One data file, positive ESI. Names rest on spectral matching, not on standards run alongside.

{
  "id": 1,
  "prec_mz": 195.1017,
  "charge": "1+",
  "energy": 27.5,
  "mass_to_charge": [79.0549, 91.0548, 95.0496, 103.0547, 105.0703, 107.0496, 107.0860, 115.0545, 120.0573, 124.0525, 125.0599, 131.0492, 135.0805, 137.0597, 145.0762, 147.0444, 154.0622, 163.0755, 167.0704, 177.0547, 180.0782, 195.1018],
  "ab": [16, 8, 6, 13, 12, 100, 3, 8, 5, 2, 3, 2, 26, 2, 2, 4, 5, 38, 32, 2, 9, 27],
  "annotation": ["C6H7+", "C7H7+", "C6H7O+", "C8H7+ loss of C3H8O3", "C8H9+ loss of C3H6O3", "C7H7O+ loss of C4H8O2", "", "C9H7+ loss of C2H8O3", "", "", "", "", "C9H11O+ loss of C2H4O2", "", "", "", "", "C10H11O2+ loss of CH4O", "C9H11O3+ loss of C2H4", "", "", "C11H15O3+ (precursor)"]
}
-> Ion formula C11H15O3+; adduct and structure open.
Candidates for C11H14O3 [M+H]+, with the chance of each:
- 2,6-Dimethoxy-4-(1-propenyl)phenol, CC=Cc1cc(OC)c(O)c(OC)c1, p=16%
- something else, p=84%

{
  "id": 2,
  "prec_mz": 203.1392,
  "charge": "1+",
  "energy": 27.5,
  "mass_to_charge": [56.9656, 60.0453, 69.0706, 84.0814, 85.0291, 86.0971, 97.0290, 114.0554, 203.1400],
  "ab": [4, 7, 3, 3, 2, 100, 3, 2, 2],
  "annotation": ["", "C2H6NO+", "", "", "", "C5H12N+", "", "", "C9H19N2O3+ (precursor)"]
}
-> Likely formula C9H18N2O3 ([M+H]+, ion C9H19N2O3+).
Candidates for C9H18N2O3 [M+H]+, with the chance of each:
- Ala-Ile, CCC(C)C(NC(=O)C(C)N)C(=O)O, p=23%
- Ala-Leu, CC(C)CC(NC(=O)C(C)N)C(=O)O, p=4%
- something else, p=73%

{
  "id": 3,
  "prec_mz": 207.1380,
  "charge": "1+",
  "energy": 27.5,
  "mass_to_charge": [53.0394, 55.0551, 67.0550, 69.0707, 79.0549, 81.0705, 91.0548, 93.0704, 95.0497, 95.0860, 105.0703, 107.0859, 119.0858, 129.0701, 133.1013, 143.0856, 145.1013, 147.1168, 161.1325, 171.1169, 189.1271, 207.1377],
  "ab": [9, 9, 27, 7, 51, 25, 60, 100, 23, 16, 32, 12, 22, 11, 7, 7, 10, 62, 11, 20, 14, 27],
  "annotation": ["C4H5+", "C4H7+", "C5H7+", "C5H9+", "C6H7+", "C6H9+", "C7H7+", "C7H9+", "C6H7O+", "C7H11+", "C8H9+", "C8H11+", "C9H11+ loss of C4H8O2", "C10H9+ loss of C3H10O2", "C10H13+ loss of C3H6O2", "C11H11+ loss of C2H8O2", "C11H13+ loss of C2H6O2", "C11H15+ loss of C2H4O2", "C12H17+ loss of CH2O2", "C13H15+ loss of 2 H2O", "C13H17O+ loss of H2O", "C13H19O2+ (precursor)"]
}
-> Ion formula C13H19O2+; adduct and structure open.

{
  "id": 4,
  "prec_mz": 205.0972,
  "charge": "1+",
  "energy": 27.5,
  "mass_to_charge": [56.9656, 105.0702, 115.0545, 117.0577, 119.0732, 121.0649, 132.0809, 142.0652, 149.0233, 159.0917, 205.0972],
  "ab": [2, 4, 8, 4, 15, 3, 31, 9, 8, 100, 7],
  "annotation": ["", "", "C9H7+ loss of C2H6N2O2", "", "C8H9N+•", "", "C9H10N+ loss of C2H3NO2", "C10H8N+ loss of CH5NO2", "", "C10H11N2+ loss of CH2O2", "C11H13N2O2+ (precursor)"]
}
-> Likely formula C11H12N2O2 ([M+H]+, ion C11H13N2O2+).
Candidates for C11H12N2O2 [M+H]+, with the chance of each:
- 2-amino-3-[4-(cyanomethyl)phenyl]propanoic acid, N#CCc1ccc(CC(N)C(=O)O)cc1, p=24%
- 3-(7aH-indol-3-yl)-2-aminopropanoic acid, NC(CC1=C2C=CC=CC2N=C1)C(=O)O, p=7%
- N#CCNC(Cc1ccccc1)C(=O)O (in silico), p=3%
- something else, p=66%

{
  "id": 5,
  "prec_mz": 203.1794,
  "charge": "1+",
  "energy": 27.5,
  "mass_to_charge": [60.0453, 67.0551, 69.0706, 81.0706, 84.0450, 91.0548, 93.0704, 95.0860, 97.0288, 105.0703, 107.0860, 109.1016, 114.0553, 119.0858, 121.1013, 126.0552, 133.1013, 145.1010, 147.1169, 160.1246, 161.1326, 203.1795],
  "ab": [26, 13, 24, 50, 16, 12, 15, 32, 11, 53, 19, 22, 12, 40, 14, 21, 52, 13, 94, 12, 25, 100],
  "annotation": ["", "C5H7+", "C5H9+", "C6H9+", "", "C7H7+", "C7H9+", "C7H11+", "", "C8H9+ loss of C7H14", "C8H11+ loss of C7H12", "C8H13+ loss of C7H10", "", "C9H11+ loss of C6H12", "C9H13+ loss of C6H10", "", "C10H13+ loss of C5H10", "C11H13+ loss of C4H10", "C11H15+ loss of C4H8", "C12H16+•", "C12H17+ loss of C3H6", "C15H23+ (precursor)"]
}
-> Ion formula C15H23+; adduct and structure open.

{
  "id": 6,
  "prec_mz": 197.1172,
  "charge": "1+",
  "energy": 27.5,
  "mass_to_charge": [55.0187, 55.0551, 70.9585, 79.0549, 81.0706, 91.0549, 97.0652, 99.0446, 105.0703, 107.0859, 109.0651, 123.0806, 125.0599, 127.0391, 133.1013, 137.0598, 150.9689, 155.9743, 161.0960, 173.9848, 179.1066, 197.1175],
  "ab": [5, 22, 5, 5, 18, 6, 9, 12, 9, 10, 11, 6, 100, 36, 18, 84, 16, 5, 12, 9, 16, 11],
  "annotation": ["C3H3O+", "C4H7+", "", "C6H7+", "C6H9+", "C7H7+", "C6H9O+", "C5H7O2+ loss of C6H10O", "C8H9+ loss of C3H8O3", "C8H11+ loss of C3H6O3", "C7H9O+ loss of C4H8O2", "C8H11O+ loss of C3H6O2", "C7H9O2+ loss of C4H8O", "C6H7O3+ loss of C5H10", "C10H13+ loss of CH2O2 + H2O", "C8H9O2+ loss of C3H8O", "", "", "C11H13O+ loss of 2 H2O", "", "C11H15O2+ loss of H2O", "C11H17O3+ (precursor)"]
}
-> Ion formula C11H17O3+; adduct and structure open.

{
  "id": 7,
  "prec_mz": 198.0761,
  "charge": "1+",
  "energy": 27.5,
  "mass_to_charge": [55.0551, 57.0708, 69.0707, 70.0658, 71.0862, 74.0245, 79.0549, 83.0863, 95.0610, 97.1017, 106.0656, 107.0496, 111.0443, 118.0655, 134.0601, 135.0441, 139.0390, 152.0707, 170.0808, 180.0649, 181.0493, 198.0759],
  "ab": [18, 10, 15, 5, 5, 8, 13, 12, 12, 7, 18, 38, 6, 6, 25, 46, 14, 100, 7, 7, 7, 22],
  "annotation": ["C4H7+", "C4H9+", "C5H9+", "C4H8N+", "", "C2H4NO2+", "C6H7+", "C6H11+", "", "", "C7H8N+ loss of C2H4O4", "C7H7O+ loss of C2H5NO3", "C6H7O2+ loss of C3H5NO2", "C8H8N+ loss of CH4O4", "C8H8NO+ loss of CH2O2 + H2O", "C8H7O2+ loss of CH5NO2", "C7H7O3+ loss of C2H5NO", "C8H10NO2+ loss of CH2O2", "C8H12NO3+ loss of CO", "", "C9H9O4+ loss of NH3", "C9H12NO4+ (precursor)"]
}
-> Likely formula C9H11NO4 ([M+H]+, ion C9H12NO4+).

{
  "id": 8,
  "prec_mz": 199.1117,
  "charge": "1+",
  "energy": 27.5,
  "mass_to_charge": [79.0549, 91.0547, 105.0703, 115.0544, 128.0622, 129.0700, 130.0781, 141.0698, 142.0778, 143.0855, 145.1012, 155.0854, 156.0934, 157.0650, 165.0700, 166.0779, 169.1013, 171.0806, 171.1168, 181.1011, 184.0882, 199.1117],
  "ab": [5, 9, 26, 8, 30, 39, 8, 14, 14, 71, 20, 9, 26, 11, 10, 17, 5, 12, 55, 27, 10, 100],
  "annotation": ["C6H7+", "C7H7+", "C8H9+ loss of C6H6O", "C9H7+ loss of C5H8O", "C10H8+•", "C10H9+ loss of C4H6O", "C10H10+•", "C11H9+ loss of C3H6O", "C11H10+•", "C11H11+ loss of C3H4O", "C11H13+ loss of C3H2O", "C12H11+ loss of C2H4O", "C12H12+•", "C11H9O+ loss of C3H6", "C13H9+ loss of CH6O", "C13H10+•", "C13H13+ loss of CH2O", "C12H11O+ loss of C2H4", "C13H15+ loss of CO", "C14H13+ loss of H2O", "C13H12O+•", "C14H15O+ (precursor)"]
}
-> Ion formula C14H15O+; adduct and structure open.

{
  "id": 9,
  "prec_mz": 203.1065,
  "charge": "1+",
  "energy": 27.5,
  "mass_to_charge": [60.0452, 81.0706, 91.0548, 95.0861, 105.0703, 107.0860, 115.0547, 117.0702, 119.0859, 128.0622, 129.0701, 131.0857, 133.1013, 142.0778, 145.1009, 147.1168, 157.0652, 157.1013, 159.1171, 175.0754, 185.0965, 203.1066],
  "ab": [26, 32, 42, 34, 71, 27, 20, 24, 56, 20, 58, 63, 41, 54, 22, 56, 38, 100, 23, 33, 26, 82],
  "annotation": ["", "C6H9+", "C7H7+", "C7H11+", "C8H9+ loss of C5H6O2", "C8H11+ loss of C5H4O2", "C9H7+ loss of C4H8O2", "C9H9+ loss of C4H6O2", "C9H11+ loss of C4H4O2", "C10H8+•", "C10H9+ loss of C3H6O2", "C10H11+ loss of C3H4O2", "C10H13+ loss of C3H2O2", "C11H10+•", "C11H13+ loss of C2H2O2", "C11H15+ loss of C2O2", "C11H9O+ loss of C2H6O", "C12H13+ loss of CH2O2", "C12H15+ loss of CO2", "C11H11O2+ loss of C2H4", "C13H13O+ loss of H2O", "C13H15O2+ (precursor)"]
}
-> Ion formula C13H15O2+; adduct and structure open.

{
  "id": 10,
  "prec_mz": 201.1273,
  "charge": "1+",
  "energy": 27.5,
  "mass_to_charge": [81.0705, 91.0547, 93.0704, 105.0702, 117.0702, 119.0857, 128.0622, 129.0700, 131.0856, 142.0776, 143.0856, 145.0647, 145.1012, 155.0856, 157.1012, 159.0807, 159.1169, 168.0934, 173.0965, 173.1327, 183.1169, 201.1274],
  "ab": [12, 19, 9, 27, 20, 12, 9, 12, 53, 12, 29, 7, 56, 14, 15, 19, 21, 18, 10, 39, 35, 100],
  "annotation": ["C6H9+", "C7H7+", "C7H9+", "C8H9+ loss of C6H8O", "C9H9+ loss of C5H8O", "C9H11+ loss of C5H6O", "C10H8+•", "C10H9+ loss of C4H8O", "C10H11+ loss of C4H6O", "C11H10+•", "C11H11+ loss of C3H6O", "C10H9O+ loss of C4H8", "C11H13+ loss of C3H4O", "C12H11+ loss of C2H6O", "C12H13+ loss of C2H4O", "C11H11O+ loss of C3H6", "C12H15+ loss of C2H2O", "C13H12+•", "C12H13O+ loss of C2H4", "C13H17+ loss of CO", "C14H15+ loss of H2O", "C14H17O+ (precursor)"]
}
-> Ion formula C14H17O+; adduct and structure open.

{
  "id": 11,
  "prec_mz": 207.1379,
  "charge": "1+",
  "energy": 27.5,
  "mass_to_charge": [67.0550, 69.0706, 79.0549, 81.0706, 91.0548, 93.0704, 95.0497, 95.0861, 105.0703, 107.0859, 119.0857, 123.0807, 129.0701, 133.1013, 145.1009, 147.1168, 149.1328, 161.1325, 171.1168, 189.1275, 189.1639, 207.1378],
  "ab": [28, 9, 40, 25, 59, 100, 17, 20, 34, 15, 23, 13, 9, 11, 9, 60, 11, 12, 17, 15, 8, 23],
  "annotation": ["C5H7+", "C5H9+", "C6H7+", "C6H9+", "C7H7+", "C7H9+", "C6H7O+", "C7H11+", "C8H9+", "C8H11+", "C9H11+ loss of C4H8O2", "C8H11O+ loss of C5H8O", "C10H9+ loss of C3H10O2", "C10H13+ loss of C3H6O2", "C11H13+ loss of C2H6O2", "C11H15+ loss of C2H4O2", "C11H17+ loss of C2H2O2", "C12H17+ loss of CH2O2", "C13H15+ loss of 2 H2O", "C13H17O+ loss of H2O", "", "C13H19O2+ (precursor)"]
}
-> Ion formula C13H19O2+; adduct and structure open.

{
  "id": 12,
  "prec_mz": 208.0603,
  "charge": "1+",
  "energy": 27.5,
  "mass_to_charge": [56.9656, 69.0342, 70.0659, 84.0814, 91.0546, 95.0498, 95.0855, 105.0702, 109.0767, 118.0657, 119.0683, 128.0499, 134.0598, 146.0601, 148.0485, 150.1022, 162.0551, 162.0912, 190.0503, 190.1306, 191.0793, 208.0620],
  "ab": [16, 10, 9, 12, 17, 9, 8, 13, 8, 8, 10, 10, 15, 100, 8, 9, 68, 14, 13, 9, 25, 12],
  "annotation": ["", "C4H5O+", "", "", "C7H7+", "C6H7O+", "", "C8H9+", "", "C8H8N+ loss of C2H2O4", "", "C9H6N+ loss of CH4O4", "C8H8NO+ loss of C2H2O3", "C9H8NO+ loss of CH2O3", "", "", "C9H8NO2+ loss of CH2O2", "", "C10H8NO3+ loss of H2O", "", "", "C10H10NO4+ (precursor)"]
}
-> Ion formula C10H10NO4+; adduct and structure open.

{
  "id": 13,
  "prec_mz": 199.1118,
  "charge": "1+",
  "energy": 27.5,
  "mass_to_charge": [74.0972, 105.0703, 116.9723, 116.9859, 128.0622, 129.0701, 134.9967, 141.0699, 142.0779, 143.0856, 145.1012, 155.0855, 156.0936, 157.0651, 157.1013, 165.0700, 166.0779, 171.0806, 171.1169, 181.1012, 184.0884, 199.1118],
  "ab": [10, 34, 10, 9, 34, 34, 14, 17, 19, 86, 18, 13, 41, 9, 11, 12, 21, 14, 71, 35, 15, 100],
  "annotation": ["", "C8H9+ loss of C6H6O", "", "", "C10H8+•", "C10H9+ loss of C4H6O", "", "C11H9+ loss of C3H6O", "C11H10+•", "C11H11+ loss of C3H4O", "C11H13+ loss of C3H2O", "C12H11+ loss of C2H4O", "C12H12+•", "C11H9O+ loss of C3H6", "C12H13+ loss of C2H2O", "C13H9+ loss of CH6O", "C13H10+•", "C12H11O+ loss of C2H4", "C13H15+ loss of CO", "C14H13+ loss of H2O", "C13H12O+•", "C14H15O+ (precursor)"]
}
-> Ion formula C14H15O+; adduct and structure open.

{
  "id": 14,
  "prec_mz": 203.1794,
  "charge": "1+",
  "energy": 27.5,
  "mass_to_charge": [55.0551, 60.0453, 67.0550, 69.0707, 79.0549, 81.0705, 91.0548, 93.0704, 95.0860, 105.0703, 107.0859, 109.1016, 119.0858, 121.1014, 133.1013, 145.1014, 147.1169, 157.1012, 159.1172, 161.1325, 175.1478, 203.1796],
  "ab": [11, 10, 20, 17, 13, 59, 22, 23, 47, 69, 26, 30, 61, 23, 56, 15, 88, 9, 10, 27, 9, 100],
  "annotation": ["C4H7+", "", "C5H7+", "C5H9+", "C6H7+", "C6H9+", "C7H7+", "C7H9+", "C7H11+", "C8H9+ loss of C7H14", "C8H11+ loss of C7H12", "C8H13+ loss of C7H10", "C9H11+ loss of C6H12", "C9H13+ loss of C6H10", "C10H13+ loss of C5H10", "C11H13+ loss of C4H10", "C11H15+ loss of C4H8", "", "C12H15+ loss of C3H8", "C12H17+ loss of C3H6", "C13H19+ loss of C2H4", "C15H23+ (precursor)"]
}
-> Ion formula C15H23+; adduct and structure open.

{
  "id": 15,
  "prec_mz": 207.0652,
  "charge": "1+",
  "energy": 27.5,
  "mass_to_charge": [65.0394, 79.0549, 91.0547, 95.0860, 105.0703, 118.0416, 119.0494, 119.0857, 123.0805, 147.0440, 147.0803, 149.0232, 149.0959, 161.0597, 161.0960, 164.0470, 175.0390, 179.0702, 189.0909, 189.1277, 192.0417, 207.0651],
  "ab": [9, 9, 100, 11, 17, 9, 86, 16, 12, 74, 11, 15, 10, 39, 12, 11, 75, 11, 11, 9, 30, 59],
  "annotation": ["C5H5+", "C6H7+", "C7H7+", "", "C8H9+", "", "C8H7O+ loss of C3H4O3", "C9H11+ loss of C2O4", "C8H11O+ loss of C3O3", "C9H7O2+ loss of C2H4O2", "", "C8H5O3+ loss of C3H6O", "", "C10H9O2+ loss of CH2O2", "", "C9H8O3+•", "C10H7O3+ loss of CH4O", "C10H11O3+ loss of CO", "", "", "C10H8O4+•", "C11H11O4+ (precursor)"]
}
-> Ion formula C11H11O4+; adduct and structure open.

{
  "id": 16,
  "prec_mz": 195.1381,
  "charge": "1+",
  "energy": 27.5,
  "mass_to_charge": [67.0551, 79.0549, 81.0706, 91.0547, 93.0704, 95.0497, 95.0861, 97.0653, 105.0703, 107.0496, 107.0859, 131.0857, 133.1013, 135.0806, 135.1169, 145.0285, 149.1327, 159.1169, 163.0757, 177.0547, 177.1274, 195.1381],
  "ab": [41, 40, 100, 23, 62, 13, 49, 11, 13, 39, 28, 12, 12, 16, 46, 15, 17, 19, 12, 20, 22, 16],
  "annotation": ["C5H7+", "C6H7+", "C6H9+", "C7H7+", "C7H9+", "C6H7O+", "C7H11+", "C6H9O+ loss of C6H10O", "C8H9+ loss of C4H10O2", "C7H7O+ loss of C5H12O", "C8H11+ loss of C4H8O2", "C10H11+ loss of C2H8O2", "C10H13+ loss of C2H6O2", "C9H11O+ loss of C3H8O", "C10H15+ loss of C2H4O2", "", "C11H17+ loss of CH2O2", "C12H15+ loss of 2 H2O", "", "", "C12H17O+ loss of H2O", "C12H19O2+ (precursor)"]
}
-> Ion formula C12H19O2+; adduct and structure open.

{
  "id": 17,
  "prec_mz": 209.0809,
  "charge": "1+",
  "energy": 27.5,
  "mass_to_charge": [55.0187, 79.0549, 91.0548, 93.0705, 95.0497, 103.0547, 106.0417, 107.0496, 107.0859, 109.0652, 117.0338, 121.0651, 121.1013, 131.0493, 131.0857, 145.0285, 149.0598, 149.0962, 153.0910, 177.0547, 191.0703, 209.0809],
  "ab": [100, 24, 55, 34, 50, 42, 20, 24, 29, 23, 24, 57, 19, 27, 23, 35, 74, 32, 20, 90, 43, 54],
  "annotation": ["C3H3O+", "C6H7+", "C7H7+", "C7H9+", "C6H7O+", "C8H7+", "C7H6O+•", "C7H7O+", "C8H11+", "C7H9O+", "C8H5O+ loss of C3H8O3", "C8H9O+ loss of C3H4O3", "C9H13+ loss of C2O4", "C9H7O+ loss of C2H6O3", "C10H11+ loss of CH2O4", "C9H5O2+ loss of C2H8O2", "C9H9O2+ loss of C2H4O2", "", "C9H13O2+ loss of C2O2", "C10H9O3+ loss of CH4O", "C11H11O3+ loss of H2O", "C11H13O4+ (precursor)"]
}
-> Ion formula C11H13O4+; adduct and structure open.
Candidates, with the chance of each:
- Sinapaldehyde, COc1cc(C=CC=O)cc(OC)c1O as [M+H]+, p=30%
- Genipin, COC(=O)C1=COC(O)C2C(CO)=CCC12 as [M+H-H2O]+, p=6%
- something else, p=64%

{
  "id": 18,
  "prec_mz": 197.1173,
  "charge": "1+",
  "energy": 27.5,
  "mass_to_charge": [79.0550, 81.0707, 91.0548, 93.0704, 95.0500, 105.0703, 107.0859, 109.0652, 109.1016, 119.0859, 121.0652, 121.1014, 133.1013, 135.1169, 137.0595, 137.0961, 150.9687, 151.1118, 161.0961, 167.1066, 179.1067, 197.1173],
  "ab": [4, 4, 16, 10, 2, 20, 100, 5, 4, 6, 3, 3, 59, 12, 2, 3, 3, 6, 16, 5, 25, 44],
  "annotation": ["C6H7+", "C6H9+", "C7H7+", "C7H9+", "C6H7O+", "C8H9+ loss of C3H8O3", "C8H11+ loss of C3H6O3", "C7H9O+ loss of C4H8O2", "C8H13+ loss of C3H4O3", "C9H11+ loss of C2H6O3", "C8H9O+ loss of C3H8O2", "", "C10H13+ loss of CH2O2 + H2O", "C10H15+ loss of CH2O3", "C8H9O2+ loss of C3H8O", "C9H13O+ loss of C2H4O2", "", "C10H15O+ loss of CH2O2", "C11H13O+ loss of 2 H2O", "", "C11H15O2+ loss of H2O", "C11H17O3+ (precursor)"]
}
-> [M+H]+ of C11H16O3. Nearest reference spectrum Loliolide, CC1(C)CC(O)CC2(C)OC(=O)C=C12; the fit is partial, so an isomer is as likely. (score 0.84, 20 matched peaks).

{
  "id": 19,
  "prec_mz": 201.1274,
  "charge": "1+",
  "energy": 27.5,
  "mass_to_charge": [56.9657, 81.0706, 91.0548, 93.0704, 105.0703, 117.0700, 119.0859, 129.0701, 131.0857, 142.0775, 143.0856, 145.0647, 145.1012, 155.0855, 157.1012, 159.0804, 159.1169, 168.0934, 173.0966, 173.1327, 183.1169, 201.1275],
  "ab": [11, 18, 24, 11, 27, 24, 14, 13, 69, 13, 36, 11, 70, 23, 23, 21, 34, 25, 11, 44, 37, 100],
  "annotation": ["", "C6H9+", "C7H7+", "C7H9+", "C8H9+ loss of C6H8O", "C9H9+ loss of C5H8O", "C9H11+ loss of C5H6O", "C10H9+ loss of C4H8O", "C10H11+ loss of C4H6O", "C11H10+•", "C11H11+ loss of C3H6O", "C10H9O+ loss of C4H8", "C11H13+ loss of C3H4O", "C12H11+ loss of C2H6O", "C12H13+ loss of C2H4O", "C11H11O+ loss of C3H6", "C12H15+ loss of C2H2O", "C13H12+•", "C12H13O+ loss of C2H4", "C13H17+ loss of CO", "C14H15+ loss of H2O", "C14H17O+ (precursor)"]
}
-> Ion formula C14H17O+; adduct and structure open.

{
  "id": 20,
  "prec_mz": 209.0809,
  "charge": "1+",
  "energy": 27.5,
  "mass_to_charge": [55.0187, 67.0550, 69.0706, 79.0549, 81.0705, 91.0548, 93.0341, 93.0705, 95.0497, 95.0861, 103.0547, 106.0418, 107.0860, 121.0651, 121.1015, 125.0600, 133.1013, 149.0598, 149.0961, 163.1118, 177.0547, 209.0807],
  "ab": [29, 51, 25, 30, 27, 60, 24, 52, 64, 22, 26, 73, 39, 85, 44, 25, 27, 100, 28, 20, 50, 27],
  "annotation": ["C3H3O+", "C5H7+", "C5H9+", "C6H7+", "C6H9+", "C7H7+", "C6H5O+", "C7H9+", "C6H7O+", "C7H11+", "C8H7+", "C7H6O+•", "C8H11+", "C8H9O+ loss of C3H4O3", "C9H13+ loss of C2O4", "C7H9O2+ loss of C4H4O2", "", "C9H9O2+ loss of C2H4O2", "", "", "C10H9O3+ loss of CH4O", "C11H13O4+ (precursor)"]
}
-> Ion formula C11H13O4+; adduct and structure open.

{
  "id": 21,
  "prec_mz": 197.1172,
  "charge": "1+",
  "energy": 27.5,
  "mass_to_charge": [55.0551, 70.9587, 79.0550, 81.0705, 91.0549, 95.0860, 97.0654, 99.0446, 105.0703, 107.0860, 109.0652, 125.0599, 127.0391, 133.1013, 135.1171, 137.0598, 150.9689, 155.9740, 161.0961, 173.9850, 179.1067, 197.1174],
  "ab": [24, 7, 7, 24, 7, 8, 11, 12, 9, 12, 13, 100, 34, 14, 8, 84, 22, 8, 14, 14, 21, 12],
  "annotation": ["C4H7+", "", "C6H7+", "C6H9+", "C7H7+", "C7H11+", "C6H9O+", "C5H7O2+ loss of C6H10O", "C8H9+ loss of C3H8O3", "C8H11+ loss of C3H6O3", "C7H9O+ loss of C4H8O2", "C7H9O2+ loss of C4H8O", "C6H7O3+ loss of C5H10", "C10H13+ loss of CH2O2 + H2O", "C10H15+ loss of CH2O3", "C8H9O2+ loss of C3H8O", "", "", "C11H13O+ loss of 2 H2O", "", "C11H15O2+ loss of H2O", "C11H17O3+ (precursor)"]
}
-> Ion formula C11H17O3+; adduct and structure open.

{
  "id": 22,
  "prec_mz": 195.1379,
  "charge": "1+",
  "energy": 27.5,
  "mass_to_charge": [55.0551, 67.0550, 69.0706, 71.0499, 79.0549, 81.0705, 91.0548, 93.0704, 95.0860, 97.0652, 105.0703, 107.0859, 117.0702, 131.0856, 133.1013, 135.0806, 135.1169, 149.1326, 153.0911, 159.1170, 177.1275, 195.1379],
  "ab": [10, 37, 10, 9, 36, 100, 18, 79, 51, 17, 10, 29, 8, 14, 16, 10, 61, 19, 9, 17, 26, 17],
  "annotation": ["C4H7+", "C5H7+", "C5H9+", "C4H7O+", "C6H7+", "C6H9+", "C7H7+", "C7H9+", "C7H11+", "C6H9O+ loss of C6H10O", "C8H9+ loss of C4H10O2", "C8H11+ loss of C4H8O2", "C9H9+ loss of C3H10O2", "C10H11+ loss of C2H8O2", "C10H13+ loss of C2H6O2", "C9H11O+ loss of C3H8O", "C10H15+ loss of C2H4O2", "C11H17+ loss of CH2O2", "C9H13O2+ loss of C3H6", "C12H15+ loss of 2 H2O", "C12H17O+ loss of H2O", "C12H19O2+ (precursor)"]
}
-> Ion formula C12H19O2+; adduct and structure open.

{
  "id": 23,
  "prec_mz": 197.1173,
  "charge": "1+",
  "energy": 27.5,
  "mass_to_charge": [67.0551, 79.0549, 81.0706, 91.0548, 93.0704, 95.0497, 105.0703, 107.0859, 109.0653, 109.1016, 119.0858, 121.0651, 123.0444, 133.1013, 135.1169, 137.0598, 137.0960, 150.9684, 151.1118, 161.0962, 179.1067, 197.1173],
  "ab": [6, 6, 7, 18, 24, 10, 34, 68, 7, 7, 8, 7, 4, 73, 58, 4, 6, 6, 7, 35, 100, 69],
  "annotation": ["", "C6H7+", "C6H9+", "C7H7+", "C7H9+", "C6H7O+", "C8H9+ loss of C3H8O3", "C8H11+ loss of C3H6O3", "C7H9O+ loss of C4H8O2", "C8H13+ loss of C3H4O3", "C9H11+ loss of C2H6O3", "C8H9O+ loss of C3H8O2", "C7H7O2+ loss of C4H10O", "C10H13+ loss of CH2O2 + H2O", "C10H15+ loss of CH2O3", "C8H9O2+ loss of C3H8O", "C9H13O+ loss of C2H4O2", "", "C10H15O+ loss of CH2O2", "C11H13O+ loss of 2 H2O", "C11H15O2+ loss of H2O", "C11H17O3+ (precursor)"]
}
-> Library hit: Loliolide; C11H16O3; [M+H]+; CC1(C)CC(O)CC2(C)OC(=O)C=C12. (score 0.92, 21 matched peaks).

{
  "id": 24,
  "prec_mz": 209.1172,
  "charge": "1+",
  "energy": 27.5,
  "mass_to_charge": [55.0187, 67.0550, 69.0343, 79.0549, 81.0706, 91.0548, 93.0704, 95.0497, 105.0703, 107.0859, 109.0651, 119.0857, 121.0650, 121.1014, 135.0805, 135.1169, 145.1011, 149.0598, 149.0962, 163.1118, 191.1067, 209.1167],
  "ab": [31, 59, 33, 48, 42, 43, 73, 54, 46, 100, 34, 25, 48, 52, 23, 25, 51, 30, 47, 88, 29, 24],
  "annotation": ["C3H3O+", "C5H7+", "C4H5O+", "C6H7+", "C6H9+", "C7H7+", "C7H9+", "C6H7O+", "C8H9+", "C8H11+", "C7H9O+", "C9H11+ loss of C3H6O3", "C8H9O+ loss of C4H8O2", "C9H13+ loss of C3H4O3", "C9H11O+ loss of C3H6O2", "C10H15+ loss of C2H2O3", "C11H13+ loss of CH2O2 + H2O", "C9H9O2+ loss of C3H8O", "C10H13O+ loss of C2H4O2", "C11H15O+ loss of CH2O2", "C12H15O2+ loss of H2O", "C12H17O3+ (precursor)"]
}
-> Ion formula C12H17O3+; adduct and structure open.

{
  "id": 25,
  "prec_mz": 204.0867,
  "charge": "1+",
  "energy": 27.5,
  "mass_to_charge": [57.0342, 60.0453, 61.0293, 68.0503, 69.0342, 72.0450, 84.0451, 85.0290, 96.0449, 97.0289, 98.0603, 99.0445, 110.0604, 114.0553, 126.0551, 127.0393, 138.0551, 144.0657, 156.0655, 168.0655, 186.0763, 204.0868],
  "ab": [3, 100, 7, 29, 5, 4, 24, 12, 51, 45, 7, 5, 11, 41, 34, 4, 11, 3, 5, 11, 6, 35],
  "annotation": ["", "C2H6NO+", "C2H5O2+", "C4H6N+", "C4H5O+", "", "C4H6NO+", "C4H5O2+", "C5H6NO+", "C5H5O2+", "C5H8NO+", "C5H7O2+", "C6H8NO+ loss of C2H6O4", "C5H8NO2+ loss of C3H6O3", "C6H8NO2+ loss of C2H6O3", "C6H7O3+ loss of C2H7NO2", "C7H8NO2+ loss of CH6O3", "", "C7H10NO3+ loss of CH4O2", "C8H10NO3+ loss of 2 H2O", "C8H12NO4+ loss of H2O", "C8H14NO5+ (precursor)"]
}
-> Ion formula C8H14NO5+; adduct and structure open.

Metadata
Study organism: Taraxacum mongolicum
MS platform: Q Exactive
Data set: Reference metabolome of Taraxacum mongolicum, several tissues, redundant spectra removed
